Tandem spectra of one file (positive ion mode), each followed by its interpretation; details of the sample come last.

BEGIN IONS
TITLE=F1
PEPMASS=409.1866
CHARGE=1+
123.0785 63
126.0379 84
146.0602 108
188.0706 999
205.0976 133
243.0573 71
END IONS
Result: Ion formula C22H25N4O4+; adduct and structure open. (p = 0.99). RT 0.9 min.
Structure candidates for C11H12N2O2 [2M+H]+, most likely first: Tryptophan, NC(Cc1c[nH]c2ccccc12)C(=O)O, p=30%; none of these, p=70%
Peak formulas, by exact mass: 146.0602 C9H8NO+; 188.0706 C11H10NO2+; 205.0976 C11H13N2O2+

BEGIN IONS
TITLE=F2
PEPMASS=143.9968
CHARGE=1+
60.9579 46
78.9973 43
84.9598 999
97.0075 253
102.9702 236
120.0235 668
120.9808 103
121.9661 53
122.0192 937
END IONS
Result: Unknown. RT 3.1 min.

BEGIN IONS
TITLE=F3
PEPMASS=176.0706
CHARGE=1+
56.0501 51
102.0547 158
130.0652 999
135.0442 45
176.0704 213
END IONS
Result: Likely formula C10H9NO2 ([M+H]+, ion C10H10NO2+). (p = 0.98). RT 3.2 min.
Structure candidates for C10H9NO2 [M+H]+, most likely first: Indole-3-acetic acid, O=C(O)Cc1c[nH]c2ccccc12, p=27%; none of these, p=73%
Peak formulas, by exact mass: 56.0501 C3H6N+ (loss of C7H4O2); 130.0652 C9H8N+ (loss of CH2O2); 135.0442 C8H7O2+ (loss of C2H3N); 176.0704 C10H10NO2+ precursor

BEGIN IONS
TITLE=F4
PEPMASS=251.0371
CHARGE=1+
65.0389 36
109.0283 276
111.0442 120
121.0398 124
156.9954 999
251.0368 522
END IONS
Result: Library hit: Bisphenol S; C12H10O4S; [M+H]+; O=S(=O)(c1ccc(O)cc1)c1ccc(O)cc1. RT 3.4 min.
Peak formulas, by exact mass: 65.0389 C5H5+ (loss of C7H6O4S); 109.0283 C6H5O2+ (loss of C6H6O2S); 111.0442 C6H7O2+ (loss of C6H4O2S); 156.9954 C6H5O3S+ (loss of C6H6O); 251.0368 C12H11O4S+ precursor

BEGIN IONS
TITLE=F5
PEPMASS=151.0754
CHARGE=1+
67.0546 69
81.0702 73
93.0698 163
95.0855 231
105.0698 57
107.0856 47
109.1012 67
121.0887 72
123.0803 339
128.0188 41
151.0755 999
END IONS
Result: Ion formula C9H11O2+; adduct and structure open. (p = 1.00). RT 3.5 min.
Structure candidates for C9H10O2 [M+H]+, most likely first: 2-Ethyl-4-(2-furanyl)-2-propenal, CCC(C=O)=Cc1ccco1, p=12%; 2-methyl-3-(3-methylfuran-2-yl)prop-2-enal, CC(C=O)=Cc1occc1C, p=6%; none of these, p=82%
Peak formulas, by exact mass: 67.0546 C5H7+ (loss of C4H4O2); 81.0702 C6H9+ (loss of C3H2O2); 93.0698 C7H9+ (loss of C2H2O2); 95.0855 C7H11+ (loss of C2O2); 105.0698 C8H9+ (loss of CH2O2); 107.0856 C8H11+ (loss of CO2); 123.0803 C8H11O+ (loss of CO); 151.0755 C9H11O2+ precursor

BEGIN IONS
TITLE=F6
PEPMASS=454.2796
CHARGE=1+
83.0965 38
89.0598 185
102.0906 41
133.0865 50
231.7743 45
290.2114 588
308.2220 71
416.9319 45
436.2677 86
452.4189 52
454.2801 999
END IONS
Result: Ion formula C24H40NO7+; adduct and structure open. (p = 0.96). RT 3.7 min.
Peak formulas, by exact mass: 102.0906 C5H12NO+; 290.2114 C18H28NO2+ (loss of C6H12O5); 308.2220 C18H30NO3+ (loss of C6H10O4); 454.2801 C24H40NO7+ precursor

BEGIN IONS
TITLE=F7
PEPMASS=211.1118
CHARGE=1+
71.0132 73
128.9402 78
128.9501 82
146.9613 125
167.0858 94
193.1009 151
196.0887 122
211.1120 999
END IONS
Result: Ion formula C15H15O+; adduct and structure open. (p = 0.99). RT 4.0 min.
Peak formulas, by exact mass: 167.0858 C13H11+ (loss of C2H4O); 193.1009 C15H13+ (loss of H2O); 196.0887 C14H12O+•; 211.1120 C15H15O+ precursor

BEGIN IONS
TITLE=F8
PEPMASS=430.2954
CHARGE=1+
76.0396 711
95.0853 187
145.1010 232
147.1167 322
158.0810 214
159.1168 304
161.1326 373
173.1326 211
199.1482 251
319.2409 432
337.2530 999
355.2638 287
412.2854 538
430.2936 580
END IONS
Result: Ion formula C26H40NO4+; adduct and structure open. (p = 1.00). RT 4.1 min.
Peak formulas, by exact mass: 76.0396 C2H6NO2+; 95.0853 C7H11+; 145.1010 C11H13+; 147.1167 C11H15+; 158.0810 C7H12NO3+; 159.1168 C12H15+; 161.1326 C12H17+; 173.1326 C13H17+; 199.1482 C15H19+; 337.2530 C24H33O+ (loss of C2H7NO3); 355.2638 C24H35O2+ (loss of C2H5NO2); 412.2854 C26H38NO3+ (loss of H2O); 430.2936 C26H40NO4+ precursor

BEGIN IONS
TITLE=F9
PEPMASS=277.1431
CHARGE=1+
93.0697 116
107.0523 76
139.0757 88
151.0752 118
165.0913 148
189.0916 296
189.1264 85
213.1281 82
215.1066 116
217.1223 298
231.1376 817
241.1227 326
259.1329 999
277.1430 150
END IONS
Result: Likely formula C16H20O4 ([M+H]+, ion C16H21O4+). (p = 0.81). RT 4.1 min.
Structure candidates, most likely first: CC1=C(C)C(=O)C(CCC2(C)CCC(=O)O2)=C(C)C1=O as [M+H]+, p=21%; CC(=CCC1=C(C)C(=O)C(C)=C(C)C1=O)CCC(=O)O as [M+H]+, p=16%; Tocopheronic acid, CC1=C(C)C(=O)C(CCC(C)(O)CCC(=O)O)=C(C)C1=O as [M+H-H2O]+, p=7%; none of these, p=56%
Peak formulas, by exact mass: 93.0697 C7H9+ (loss of C9H12O4); 139.0757 C8H11O2+ (loss of C8H10O2); 151.0752 C9H11O2+ (loss of C7H10O2); 165.0913 C10H13O2+ (loss of C6H8O2); 189.0916 C12H13O2+ (loss of C4H8O2); 189.1264 C13H17O+ (loss of C3H4O3); 213.1281 C15H17O+ (loss of CH2O2 + H2O); 215.1066 C14H15O2+ (loss of C2H6O2); 217.1223 C14H17O2+ (loss of C2H4O2); 231.1376 C15H19O2+ (loss of CH2O2); 241.1227 C16H17O2+ (loss of 2 H2O); 259.1329 C16H19O3+ (loss of H2O); 277.1430 C16H21O4+ precursor

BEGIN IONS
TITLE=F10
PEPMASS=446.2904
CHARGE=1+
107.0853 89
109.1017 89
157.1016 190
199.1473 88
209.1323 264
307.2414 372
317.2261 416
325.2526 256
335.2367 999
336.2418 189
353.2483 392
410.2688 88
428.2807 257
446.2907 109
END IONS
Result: Ion formula C26H40NO5+; adduct and structure open. (p = 0.99). RT 4.2 min.
Peak formulas, by exact mass: 107.0853 C8H11+; 109.1017 C8H13+; 157.1016 C12H13+; 199.1473 C15H19+; 209.1323 C16H17+; 307.2414 C23H31+ (loss of C3H9NO5); 317.2261 C24H29+ (loss of C2H11NO5); 325.2526 C23H33O+ (loss of C3H7NO4); 335.2367 C24H31O+ (loss of C2H9NO4); 353.2483 C24H33O2+ (loss of C2H7NO3); 410.2688 C26H36NO3+ (loss of 2 H2O); 428.2807 C26H38NO4+ (loss of H2O); 446.2907 C26H40NO5+ precursor

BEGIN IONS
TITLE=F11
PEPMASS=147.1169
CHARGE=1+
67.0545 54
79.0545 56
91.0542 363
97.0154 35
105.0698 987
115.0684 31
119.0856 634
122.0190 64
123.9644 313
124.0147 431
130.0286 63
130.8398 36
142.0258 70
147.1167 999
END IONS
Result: Ion formula C11H15+; adduct and structure open. (p = 1.00). RT 4.2 min.
Peak formulas, by exact mass: 67.0545 C5H7+ (loss of C6H8); 79.0545 C6H7+ (loss of C5H8); 91.0542 C7H7+ (loss of C4H8); 105.0698 C8H9+ (loss of C3H6); 119.0856 C9H11+ (loss of C2H4); 147.1167 C11H15+ precursor

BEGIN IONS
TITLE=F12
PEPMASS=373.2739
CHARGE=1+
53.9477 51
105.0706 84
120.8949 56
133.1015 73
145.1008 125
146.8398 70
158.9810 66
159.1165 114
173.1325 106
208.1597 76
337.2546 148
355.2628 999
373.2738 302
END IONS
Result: Likely formula C24H36O3 ([M+H]+, ion C24H37O3+). (p = 0.90). RT 4.3 min.
Peak formulas, by exact mass: 105.0706 C8H9+; 133.1015 C10H13+; 145.1008 C11H13+; 159.1165 C12H15+; 173.1325 C13H17+; 355.2628 C24H35O2+ (loss of H2O); 373.2738 C24H37O3+ precursor

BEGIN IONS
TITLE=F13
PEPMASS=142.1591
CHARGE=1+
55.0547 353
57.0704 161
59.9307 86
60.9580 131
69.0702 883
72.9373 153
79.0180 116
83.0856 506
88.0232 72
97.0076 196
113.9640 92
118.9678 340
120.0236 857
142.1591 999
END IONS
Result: Ion formula C9H20N+; adduct and structure open. (p = 0.97). RT 4.4 min.
Peak formulas, by exact mass: 55.0547 C4H7+ (loss of C5H13N); 57.0704 C4H9+ (loss of C5H11N); 69.0702 C5H9+ (loss of C4H11N); 83.0856 C6H11+ (loss of C3H9N); 142.1591 C9H20N+ precursor

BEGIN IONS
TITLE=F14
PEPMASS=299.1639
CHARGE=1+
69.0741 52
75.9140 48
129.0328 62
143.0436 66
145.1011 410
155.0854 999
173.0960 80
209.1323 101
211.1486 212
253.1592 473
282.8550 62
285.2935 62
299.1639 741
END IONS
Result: Ion formula C19H23O3+; adduct and structure open. (p = 1.00). RT 4.4 min.
Peak formulas, by exact mass: 129.0328 C9H5O+ (loss of C10H18O2); 145.1011 C11H13+ (loss of C8H10O3); 155.0854 C12H11+ (loss of C7H12O3); 173.0960 C12H13O+ (loss of C7H10O2); 209.1323 C16H17+ (loss of C3H6O3); 211.1486 C16H19+ (loss of C3H4O3); 253.1592 C18H21O+ (loss of CH2O2); 299.1639 C19H23O3+ precursor

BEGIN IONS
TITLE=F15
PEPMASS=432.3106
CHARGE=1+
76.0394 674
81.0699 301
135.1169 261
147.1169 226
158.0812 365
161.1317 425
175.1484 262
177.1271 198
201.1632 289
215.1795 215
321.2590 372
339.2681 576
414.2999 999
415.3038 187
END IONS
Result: [M+H-H2O]+ of Glycoursodeoxycholic acid (C26H43NO5); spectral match. CC(CCC(=O)NCC(=O)O)C1CCC2C3C(O)CC4CC(O)CCC4(C)C3CCC12C. RT 4.5 min.
Peak formulas, by exact mass: 76.0394 C2H6NO2+; 81.0699 C6H9+; 135.1169 C10H15+; 147.1169 C11H15+; 158.0812 C7H12NO3+; 161.1317 C12H17+; 175.1484 C13H19+; 177.1271 C12H17O+; 201.1632 C15H21+; 215.1795 C16H23+; 339.2681 C24H35O+ (loss of C2H7NO3); 414.2999 C26H40NO3+ (loss of H2O)

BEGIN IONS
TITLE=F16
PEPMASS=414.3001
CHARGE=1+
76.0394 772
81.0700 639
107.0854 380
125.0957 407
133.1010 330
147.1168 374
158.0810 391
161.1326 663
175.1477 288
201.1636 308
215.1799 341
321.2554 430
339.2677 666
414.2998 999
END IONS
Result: Ion formula C26H40NO3+; adduct and structure open. (p = 1.00) Possibly an in-source product of F15. RT 4.6 min.
Peak formulas, by exact mass: 76.0394 C2H6NO2+; 81.0700 C6H9+; 107.0854 C8H11+; 125.0957 C8H13O+; 133.1010 C10H13+; 147.1168 C11H15+; 158.0810 C7H12NO3+; 161.1326 C12H17+; 175.1477 C13H19+; 201.1636 C15H21+; 215.1799 C16H23+ (loss of C10H17NO3); 339.2677 C24H35O+ (loss of C2H5NO2); 414.2998 C26H40NO3+ precursor

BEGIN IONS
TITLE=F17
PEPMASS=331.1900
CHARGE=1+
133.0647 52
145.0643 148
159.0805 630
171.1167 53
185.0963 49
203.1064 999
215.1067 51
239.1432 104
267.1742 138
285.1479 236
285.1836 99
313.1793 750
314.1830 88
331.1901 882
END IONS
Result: Ion formula C20H27O4+; adduct and structure open. (p = 1.00). RT 4.6 min.
Peak formulas, by exact mass: 133.0647 C9H9O+ (loss of C11H18O3); 145.0643 C10H9O+ (loss of C10H18O3); 159.0805 C11H11O+ (loss of C9H16O3); 171.1167 C13H15+ (loss of C7H12O4); 185.0963 C13H13O+ (loss of C7H14O3); 203.1064 C13H15O2+ (loss of C7H12O2); 215.1067 C14H15O2+ (loss of C6H12O2); 239.1432 C17H19O+ (loss of C3H8O3); 267.1742 C19H23O+ (loss of CH2O2 + H2O); 285.1479 C18H21O3+ (loss of C2H6O); 313.1793 C20H25O3+ (loss of H2O); 331.1901 C20H27O4+ precursor

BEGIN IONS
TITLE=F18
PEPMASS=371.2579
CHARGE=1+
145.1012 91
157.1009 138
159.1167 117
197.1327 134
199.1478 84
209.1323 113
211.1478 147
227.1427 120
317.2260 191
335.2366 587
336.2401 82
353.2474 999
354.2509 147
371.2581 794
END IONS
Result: Ion formula C24H35O3+; adduct and structure open. (p = 1.00). RT 4.6 min.
Peak formulas, by exact mass: 145.1012 C11H13+; 157.1009 C12H13+; 159.1167 C12H15+; 197.1327 C15H17+ (loss of C9H18O3); 199.1478 C15H19+ (loss of C9H16O3); 209.1323 C16H17+ (loss of C8H18O3); 211.1478 C16H19+ (loss of C8H16O3); 227.1427 C16H19O+ (loss of C8H16O2); 317.2260 C24H29+ (loss of 3 H2O); 335.2366 C24H31O+ (loss of 2 H2O); 353.2474 C24H33O2+ (loss of H2O); 371.2581 C24H35O3+ precursor

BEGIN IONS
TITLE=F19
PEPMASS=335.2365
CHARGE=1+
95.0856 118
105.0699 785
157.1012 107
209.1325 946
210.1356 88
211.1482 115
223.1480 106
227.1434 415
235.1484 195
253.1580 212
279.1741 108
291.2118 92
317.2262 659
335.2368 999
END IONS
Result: Best ion formula, uncertain: C24H31O+. May be an in-source fragment. (p = 0.85) Possibly an in-source product of F18. RT 4.6 min.
Peak formulas, by exact mass: 95.0856 C7H11+; 105.0699 C8H9+; 157.1012 C12H13+ (loss of C12H18O); 209.1325 C16H17+ (loss of C8H14O); 211.1482 C16H19+ (loss of C8H12O); 223.1480 C17H19+ (loss of C7H12O); 227.1434 C16H19O+ (loss of C8H12); 235.1484 C18H19+ (loss of C6H12O); 253.1580 C18H21O+ (loss of C6H10); 279.1741 C20H23O+ (loss of C4H8); 317.2262 C24H29+ (loss of H2O); 335.2368 C24H31O+ precursor

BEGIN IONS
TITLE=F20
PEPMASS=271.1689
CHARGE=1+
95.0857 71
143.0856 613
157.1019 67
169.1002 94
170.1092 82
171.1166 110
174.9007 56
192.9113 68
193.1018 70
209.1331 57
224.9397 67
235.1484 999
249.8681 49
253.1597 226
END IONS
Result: Ion formula C18H23O2+; adduct and structure open. (p = 0.99). RT 4.6 min.
Peak formulas, by exact mass: 95.0857 C7H11+ (loss of C11H12O2); 143.0856 C11H11+ (loss of C7H12O2); 157.1019 C12H13+ (loss of C6H10O2); 169.1002 C13H13+ (loss of C5H10O2); 171.1166 C13H15+ (loss of C5H8O2); 193.1018 C15H13+ (loss of C3H10O2); 209.1331 C16H17+ (loss of C2H6O2); 235.1484 C18H19+ (loss of 2 H2O)

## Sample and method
Organism or sample type: Rattus norvegicus
Instrument: Q Exactive
Preparation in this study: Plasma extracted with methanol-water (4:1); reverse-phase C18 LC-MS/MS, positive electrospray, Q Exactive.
Time: day 60
Extract: methanol-water (4:1)
Latitude and longitude as deposited: 40.10 N, 102.50 W
Treatment: prebiotic diet
Method: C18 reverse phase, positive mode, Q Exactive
Strain: Sprague-Dawley
Material: blood plasma
Light cycle: circadian disruption
Dataset: ONR Primary - Rat - plasma
Tags: GNPS, ONR, sleep, metabolomics
